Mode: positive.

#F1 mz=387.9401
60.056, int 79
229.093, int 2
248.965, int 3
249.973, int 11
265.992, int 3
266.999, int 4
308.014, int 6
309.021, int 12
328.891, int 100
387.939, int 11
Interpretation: Likely formula C11H11Br2N5O ([M+H]+, ion C11H12Br2N5O+). Likely class: Carboxylic acids and derivatives. It comes off at 2.7 min.
Peak formulas, by exact mass: 249.973 C8H5BrN5+ (C3H7BrO lost); 308.014 C11H11BrN5O+ (HBr lost); 309.021 C11H12BrN5O+•; 328.891 C10H7Br2N2O+ (CH5N3 lost); 387.939 C11H12Br2N5O+ precursor
Possible structures for C11H11Br2N5O [M+H]+ (probability): 17% cylindradine A, NC1=NC2c3[nH]c(Br)c(Br)c3C(=O)N3CCCC23N1; 13% Dibromoisophakellin, N=C1NC2c3c([nH]c(Br)c3Br)C(=O)N3CCCC23N1; 6% Dibromophakellin - CASMI2016 Category 1 - Challenge 6, NC1=NC2n3c(cc(Br)c3Br)C(=O)N3CCCC23N1; 64% none of these

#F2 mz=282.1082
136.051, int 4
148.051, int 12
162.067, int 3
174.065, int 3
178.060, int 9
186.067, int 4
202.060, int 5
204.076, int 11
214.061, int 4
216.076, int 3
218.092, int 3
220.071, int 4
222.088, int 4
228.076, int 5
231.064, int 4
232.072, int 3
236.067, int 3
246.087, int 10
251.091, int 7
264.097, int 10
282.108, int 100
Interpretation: Likely formula C12H15N3O5 ([M+H]+, ion C12H16N3O5+). It comes off at 0.7 min.
Peak formulas, by exact mass: 136.051 C6H6N3O+ (C6H10O4 lost); 148.051 C7H6N3O+ (C5H10O4 lost); 162.067 C8H8N3O+ (C4H8O4 lost); 178.060 C8H8N3O2+ (C4H8O3 lost); 202.060 C10H8N3O2+ (C2H8O3 lost); 204.076 C10H10N3O2+ (C2H6O3 lost); 214.061 C11H8N3O2+ (CH8O3 lost); 218.092 C11H12N3O2+ (CH2O2 + H2O lost); 220.071 C10H10N3O3+ (C2H6O2 lost); 222.088 C10H12N3O3+ (C2H4O2 lost); 228.076 C12H10N3O2+ (3 H2O lost); 231.064 C11H9N3O3+•; 232.072 C11H10N3O3+ (CH6O2 lost); 236.067 C10H10N3O4+ (C2H6O lost); 246.087 C12H12N3O3+ (2 H2O lost); 251.091 C11H13N3O4+•; 264.097 C12H14N3O4+ (H2O lost); 282.108 C12H16N3O5+ precursor
Possible structures for C12H15N3O5 [M+H]+ (probability): 18% COC1C(c2coc3c(N)ncnc23)OC(CO)C1O; 9% CC1(O)C(c2coc3c(N)ncnc23)OC(CO)C1O; 3% COC1C(c2nc(N)c3occc3n2)OC(CO)C1O; 70% none of these

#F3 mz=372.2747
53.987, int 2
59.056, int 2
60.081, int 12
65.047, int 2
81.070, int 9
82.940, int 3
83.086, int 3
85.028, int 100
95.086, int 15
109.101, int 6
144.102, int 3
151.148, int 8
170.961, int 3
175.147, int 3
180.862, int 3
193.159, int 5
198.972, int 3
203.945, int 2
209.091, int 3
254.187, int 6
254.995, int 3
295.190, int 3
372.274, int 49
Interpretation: Level 3: CAR 13:1;O | C20H37NO5 | [M+H]+. Only the carbons, unsaturation and extra oxygens of the chain are known. It comes off at 3.9 min.
Peak formulas, by exact mass: 60.081 C3H10N+; 81.070 C6H9+; 85.028 C4H5O2+; 95.086 C7H11+; 109.101 C8H13+; 151.148 C11H19+; 193.159 C13H21O+ (C7H17NO4 lost); 372.274 C20H38NO5+ precursor

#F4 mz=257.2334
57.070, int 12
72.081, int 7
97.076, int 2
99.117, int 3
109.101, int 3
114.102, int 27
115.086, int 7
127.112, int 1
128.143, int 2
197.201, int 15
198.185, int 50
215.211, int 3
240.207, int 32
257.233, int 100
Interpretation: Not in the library, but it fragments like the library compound (CCCCCCC(=O)NCCCCN=C(N)N) offset by +14.0157 = +CH2. Formula C13H28N4O, [M+H]+. Probably one more CH2 (methylated form or homolog); the site is not known. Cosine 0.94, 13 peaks. It comes off at 3.3 min.
Peak formulas, by exact mass: 57.070 C4H9+; 72.081 C4H10N+ (C9H19N3O lost); 97.076 C5H9N2+ (C8H20N2O lost); 99.117 C7H15+ (C6H14N4O lost); 109.101 C8H13+ (C5H16N4O lost); 114.102 C5H12N3+ (C8H17NO lost); 115.086 C5H11N2O+ (C8H18N2 lost); 127.112 C8H15O+ (C5H14N4 lost); 197.201 C12H25N2+ (CH4N2O lost); 198.185 C12H24NO+ (CH5N3 lost); 215.211 C12H27N2O+ (CH2N2 lost); 240.207 C13H26N3O+ (NH3 lost); 257.233 C13H29N4O+ precursor

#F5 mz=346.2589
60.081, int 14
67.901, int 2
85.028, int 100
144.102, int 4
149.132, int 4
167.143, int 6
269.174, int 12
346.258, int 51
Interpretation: acylcarnitine; CAR 11:0;O; C18H35NO5; [M+H]+. It comes off at 3.6 min.
Peak formulas, by exact mass: 60.081 C3H10N+; 85.028 C4H5O2+; 149.132 C11H17+ (C7H19NO5 lost); 167.143 C11H19O+ (C7H17NO4 lost); 269.174 C15H25O4+ (C3H11NO lost); 346.258 C18H36NO5+ precursor

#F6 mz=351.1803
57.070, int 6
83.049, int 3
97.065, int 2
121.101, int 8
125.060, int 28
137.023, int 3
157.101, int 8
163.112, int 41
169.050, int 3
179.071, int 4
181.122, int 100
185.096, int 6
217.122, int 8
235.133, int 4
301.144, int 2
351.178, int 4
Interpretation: Ion formula probably C19H27O6+. It comes off at 4.1 min.
Peak formulas, by exact mass: 57.070 C4H9+; 121.101 C9H13+; 125.060 C7H9O2+; 157.101 C12H13+ (C7H14O6 lost); 163.112 C11H15O+ (C8H12O5 lost); 181.122 C11H17O2+ (C8H10O4 lost); 185.096 C13H13O+ (C6H14O5 lost); 217.122 C14H17O2+ (C5H10O4 lost); 351.178 C19H27O6+ precursor
Possible structures for C19H26O6 [M+H]+ (probability): 24% CC(=CC=C(O)C(=O)O)C(=O)CCC1C(=O)CCC2(C)C(O)CCC12; 76% none of these

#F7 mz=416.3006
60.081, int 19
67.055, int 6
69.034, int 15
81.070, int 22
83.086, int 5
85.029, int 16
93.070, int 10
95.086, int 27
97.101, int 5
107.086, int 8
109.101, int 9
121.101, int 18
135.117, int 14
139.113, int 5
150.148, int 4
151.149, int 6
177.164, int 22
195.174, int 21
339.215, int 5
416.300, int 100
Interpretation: CAR 15:1;O2, C22H41NO6, [M+H]+; acylcarnitine by its class-specific fragments. It comes off at 4.0 min.
Peak formulas, by exact mass: 60.081 C3H10N+; 67.055 C5H7+; 69.034 C4H5O+; 81.070 C6H9+; 83.086 C6H11+; 85.029 C4H5O2+; 93.070 C7H9+; 95.086 C7H11+; 97.101 C7H13+; 107.086 C8H11+; 109.101 C8H13+; 121.101 C9H13+; 135.117 C10H15+; 151.149 C11H19+; 177.164 C13H21+; 195.174 C13H23O+; 416.300 C22H42NO6+ precursor

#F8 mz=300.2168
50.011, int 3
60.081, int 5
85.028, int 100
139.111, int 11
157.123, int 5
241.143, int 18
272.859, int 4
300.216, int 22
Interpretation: Lipid: CAR 9:1 (C16H29NO4, [M+H]+). Double-bond position and branching are not determined. It comes off at 4.0 min.
Peak formulas, by exact mass: 60.081 C3H10N+; 85.028 C4H5O2+; 139.111 C9H15O+ (C7H15NO3 lost); 157.123 C9H17O2+ (C7H13NO2 lost); 241.143 C13H21O4+ (C3H9N lost); 300.216 C16H30NO4+ precursor

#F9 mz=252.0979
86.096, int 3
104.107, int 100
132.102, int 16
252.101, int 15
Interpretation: C11H14N3O4+ fits the precursor and fragments; [M+H]+ of C11H13N3O4. Structure not assigned. It comes off at 0.5 min.

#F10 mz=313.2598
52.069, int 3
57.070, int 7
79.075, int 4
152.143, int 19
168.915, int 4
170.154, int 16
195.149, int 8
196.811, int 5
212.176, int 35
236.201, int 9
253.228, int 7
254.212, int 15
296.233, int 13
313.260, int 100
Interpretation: Likely formula C16H32N4O2 ([M+H]+, ion C16H33N4O2+). It comes off at 3.8 min.
Peak formulas, by exact mass: 57.070 C4H9+; 152.143 C10H18N+ (C6H15N3O2 lost); 170.154 C10H20NO+ (C6H13N3O lost); 195.149 C11H19N2O+ (C5H14N2O lost); 212.176 C11H22N3O+ (C5H11NO lost); 236.201 C15H26NO+ (CH7N3O lost); 253.228 C15H29N2O+ (CH4N2O lost); 254.212 C15H28NO2+ (CH5N3 lost); 296.233 C16H30N3O2+ (NH3 lost); 313.260 C16H33N4O2+ precursor

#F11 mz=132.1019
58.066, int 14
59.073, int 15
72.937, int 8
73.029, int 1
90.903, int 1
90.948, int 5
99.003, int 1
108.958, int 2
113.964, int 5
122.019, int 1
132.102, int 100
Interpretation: Ion formula C6H14NO2+; adduct and structure open. It comes off at 1.0 min.
Peak formulas, by exact mass: 58.066 C3H8N+ (C3H6O2 lost); 132.102 C6H14NO2+ precursor
Possible structures (probability): 37% Alanine betaine, CC(C(=O)[O-])[N+](C)(C)C as [M+H]+; 5% Beta-alanine betaine, C[N+](C)(C)CCC(=O)[O-] as [M+H]+; 5% (3-hydroxy-2-oxopropyl)-trimethylazanium, C[N+](C)(C)CC(=O)CO as [M]+; 4% (1-hydroxy-2-oxopropyl)-trimethylazanium, CC(=O)C(O)[N+](C)(C)C as [M]+; 49% none of these

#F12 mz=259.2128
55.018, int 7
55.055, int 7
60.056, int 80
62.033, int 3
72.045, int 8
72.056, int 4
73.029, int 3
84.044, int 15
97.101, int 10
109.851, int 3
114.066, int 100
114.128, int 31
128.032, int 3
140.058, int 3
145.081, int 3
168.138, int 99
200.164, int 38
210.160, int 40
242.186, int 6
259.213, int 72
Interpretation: Likely formula C12H26N4O2 ([M+H]+, ion C12H27N4O2+). Likely class: Carboxylic acids and derivatives. It comes off at 3.2 min.
Peak formulas, by exact mass: 55.018 C3H3O+; 55.055 C4H7+; 72.045 C3H6NO+ (C9H21N3O lost); 84.044 C4H6NO+ (C8H21N3O lost); 97.101 C7H13+ (C5H14N4O2 lost); 114.066 C4H8N3O+ (C8H19NO lost); 114.128 C7H16N+ (C5H11N3O2 lost); 168.138 C10H18NO+ (C2H9N3O lost); 200.164 C11H22NO2+ (CH5N3 lost); 210.160 C11H20N3O+ (CH7NO lost); 242.186 C12H24N3O2+ (NH3 lost); 259.213 C12H27N4O2+ precursor

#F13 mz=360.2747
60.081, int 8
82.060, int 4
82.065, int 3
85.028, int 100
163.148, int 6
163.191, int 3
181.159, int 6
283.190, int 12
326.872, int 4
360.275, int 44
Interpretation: Lipid: CAR 12:0;O (C19H37NO5, [M+H]+). It comes off at 3.8 min.
Peak formulas, by exact mass: 60.081 C3H10N+; 85.028 C4H5O2+; 163.148 C12H19+ (C7H19NO5 lost); 181.159 C12H21O+ (C7H17NO4 lost); 283.190 C16H27O4+ (C3H11NO lost); 360.275 C19H38NO5+ precursor

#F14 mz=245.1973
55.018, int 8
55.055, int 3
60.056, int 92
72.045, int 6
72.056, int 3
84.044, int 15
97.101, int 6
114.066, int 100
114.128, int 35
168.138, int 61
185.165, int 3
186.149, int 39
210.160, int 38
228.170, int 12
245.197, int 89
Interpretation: Likely formula C11H24N4O2 ([M+H]+, ion C11H25N4O2+). Likely class: Carboxylic acids and derivatives. It comes off at 2.6 min.
Peak formulas, by exact mass: 55.018 C3H3O+ (C8H22N4O lost); 72.045 C3H6NO+ (C8H19N3O lost); 84.044 C4H6NO+ (C7H19N3O lost); 97.101 C7H13+ (C4H12N4O2 lost); 114.066 C4H8N3O+ (C7H17NO lost); 114.128 C7H16N+ (C4H9N3O2 lost); 168.138 C10H18NO+ (CH7N3O lost); 186.149 C10H20NO2+ (CH5N3 lost); 210.160 C11H20N3O+ (H2O + NH3 lost); 228.170 C11H22N3O2+ (NH3 lost); 245.197 C11H25N4O2+ precursor

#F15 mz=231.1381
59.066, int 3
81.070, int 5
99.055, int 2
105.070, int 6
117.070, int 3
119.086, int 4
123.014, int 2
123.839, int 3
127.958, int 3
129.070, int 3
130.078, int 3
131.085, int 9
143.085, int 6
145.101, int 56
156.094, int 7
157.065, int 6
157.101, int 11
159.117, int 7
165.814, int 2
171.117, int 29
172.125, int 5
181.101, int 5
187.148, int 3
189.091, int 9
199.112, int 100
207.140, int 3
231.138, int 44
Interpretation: Ion formula C15H19O2+; adduct and structure open. It comes off at 3.5 min.
Peak formulas, by exact mass: 81.070 C6H9+ (C9H10O2 lost); 105.070 C8H9+ (C7H10O2 lost); 119.086 C9H11+ (C6H8O2 lost); 131.085 C10H11+ (C5H8O2 lost); 143.085 C11H11+ (C4H8O2 lost); 145.101 C11H13+ (C4H6O2 lost); 157.065 C11H9O+ (C4H10O lost); 157.101 C12H13+ (C3H6O2 lost); 159.117 C12H15+ (C3H4O2 lost); 171.117 C13H15+ (C2H4O2 lost); 181.101 C14H13+ (CH6O2 lost); 189.091 C12H13O2+ (C3H6 lost); 199.112 C14H15O+ (CH4O lost); 231.138 C15H19O2+ precursor

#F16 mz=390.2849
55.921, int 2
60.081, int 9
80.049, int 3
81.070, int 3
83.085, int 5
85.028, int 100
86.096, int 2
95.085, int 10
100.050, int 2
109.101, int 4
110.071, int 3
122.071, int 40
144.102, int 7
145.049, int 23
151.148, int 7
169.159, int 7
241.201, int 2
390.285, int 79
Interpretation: Lipid: CAR 13:0;O2 (C20H39NO6, [M+H]+). The places of the oxygens and of any double bond are not determined. It comes off at 3.4 min.
Peak formulas, by exact mass: 60.081 C3H10N+; 83.085 C6H11+; 85.028 C4H5O2+; 95.085 C7H11+; 144.102 C7H14NO2+; 145.049 C6H9O4+; 151.148 C11H19+; 169.159 C11H21O+; 390.285 C20H40NO6+ precursor

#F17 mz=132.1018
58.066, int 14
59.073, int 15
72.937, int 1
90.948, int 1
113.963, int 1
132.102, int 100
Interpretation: Ion formula C6H14NO2+; adduct and structure open. It comes off at 0.6 min.
Peak formulas, by exact mass: 58.066 C3H8N+ (C3H6O2 lost); 132.102 C6H14NO2+ precursor
Possible structures (probability): 38% Alanine betaine, CC(C(=O)[O-])[N+](C)(C)C as [M+H]+; 5% Beta-alanine betaine, C[N+](C)(C)CCC(=O)[O-] as [M+H]+; 5% (3-hydroxy-2-oxopropyl)-trimethylazanium, C[N+](C)(C)CC(=O)CO as [M]+; 4% (1-hydroxy-2-oxopropyl)-trimethylazanium, CC(=O)C(O)[N+](C)(C)C as [M]+; 48% none of these

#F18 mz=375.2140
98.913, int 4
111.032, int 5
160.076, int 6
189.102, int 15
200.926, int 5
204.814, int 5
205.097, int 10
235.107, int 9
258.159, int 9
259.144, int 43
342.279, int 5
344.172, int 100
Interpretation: No annotation. It comes off at 3.2 min.

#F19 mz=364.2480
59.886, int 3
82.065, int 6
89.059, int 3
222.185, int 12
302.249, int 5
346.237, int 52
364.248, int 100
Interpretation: Ion formula C21H34NO4+; adduct and structure open. It comes off at 3.2 min.
Peak formulas, by exact mass: 82.065 C5H8N+; 222.185 C14H24NO+ (C7H10O3 lost); 346.237 C21H32NO3+ (H2O lost); 364.248 C21H34NO4+ precursor
Possible structures for C21H33NO4 [M+H]+ (probability): 11% Cardiopetalidine, CCN1CC2(C)CCC(O)C34C5CC6CCC(O)(C5C6O)C(O)(CC23)C14; 5% CCN1CC2(C)CCC(O)C34C5CC6C(O)CC(O)(C(CC23)C14)C5C6O; 84% none of these

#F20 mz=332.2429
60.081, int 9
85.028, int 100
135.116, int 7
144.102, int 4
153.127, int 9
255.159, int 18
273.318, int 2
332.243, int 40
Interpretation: [M+H]+ of CAR 10:0;O, C17H33NO5 (rule-based lipid annotation). The places of the oxygens and of any double bond are not determined. It comes off at 3.2 min.
Peak formulas, by exact mass: 60.081 C3H10N+; 85.028 C4H5O2+; 135.116 C10H15+ (C7H19NO5 lost); 153.127 C10H17O+ (C7H17NO4 lost); 255.159 C14H23O4+ (C3H11NO lost); 332.243 C17H34NO5+ precursor

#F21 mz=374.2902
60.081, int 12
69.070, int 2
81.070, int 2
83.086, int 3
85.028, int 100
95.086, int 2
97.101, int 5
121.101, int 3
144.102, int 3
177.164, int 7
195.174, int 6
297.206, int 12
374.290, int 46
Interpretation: Fragments are those of a acylcarnitine. Mass fits CAR 13:0;O, C20H39NO5, as [M+H]+. It comes off at 4.1 min.
Peak formulas, by exact mass: 60.081 C3H10N+; 85.028 C4H5O2+; 97.101 C7H13+; 177.164 C13H21+ (C7H19NO5 lost); 195.174 C13H23O+ (C7H17NO4 lost); 297.206 C17H29O4+ (C3H11NO lost); 374.290 C20H40NO5+ precursor

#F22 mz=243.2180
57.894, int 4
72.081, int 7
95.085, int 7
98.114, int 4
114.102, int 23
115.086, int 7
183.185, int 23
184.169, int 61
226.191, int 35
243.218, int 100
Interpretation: Likely formula C12H26N4O ([M+H]+, ion C12H27N4O+). It comes off at 3.0 min.
Peak formulas, by exact mass: 72.081 C4H10N+ (C8H17N3O lost); 95.085 C7H11+ (C5H16N4O lost); 114.102 C5H12N3+ (C7H15NO lost); 115.086 C5H11N2O+ (C7H16N2 lost); 183.185 C11H23N2+ (CH4N2O lost); 184.169 C11H22NO+ (CH5N3 lost); 226.191 C12H24N3O+ (NH3 lost); 243.218 C12H27N4O+ precursor

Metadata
Source given for the study: environmental samples
MS platform: Q Exactive
Study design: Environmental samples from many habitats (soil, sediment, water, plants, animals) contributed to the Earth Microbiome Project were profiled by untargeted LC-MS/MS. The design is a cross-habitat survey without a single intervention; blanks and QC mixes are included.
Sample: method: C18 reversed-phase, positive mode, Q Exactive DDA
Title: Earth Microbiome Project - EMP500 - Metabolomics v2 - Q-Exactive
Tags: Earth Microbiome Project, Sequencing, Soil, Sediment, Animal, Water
